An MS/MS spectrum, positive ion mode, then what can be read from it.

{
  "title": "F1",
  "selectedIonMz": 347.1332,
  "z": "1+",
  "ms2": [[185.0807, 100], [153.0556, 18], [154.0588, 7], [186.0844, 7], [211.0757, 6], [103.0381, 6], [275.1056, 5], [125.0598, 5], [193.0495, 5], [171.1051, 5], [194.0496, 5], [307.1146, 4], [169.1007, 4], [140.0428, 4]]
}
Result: Main product ions: 211.0757 C14H11O2+, 185.0807 C9H13O4+, 169.1007 C13H13+, 153.0556 C8H9O3+, 125.0598 C7H9O2+, 103.0381 C4H7O3+. C15H23O9+; most likely C15H22O9 as [M+H]+. No structure assigned. (p = 0.91). Observed at 2.6 min.

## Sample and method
Listed for the study as a whole: Homo sapiens, environmental samples
MS platform: maXis
Study design: Untargeted MS/MS of swabs from human skin (hand) and from surfaces in their homes (walls and floors of living room, bedroom, kitchen, bathroom) in Amazon cities. The design allows comparing body skin with house surfaces and surfaces between rooms and cities.
Preparation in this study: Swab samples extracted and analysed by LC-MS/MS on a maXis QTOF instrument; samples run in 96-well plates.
Run details: material: house wall surface
Project: Amazon skin and environmental samples
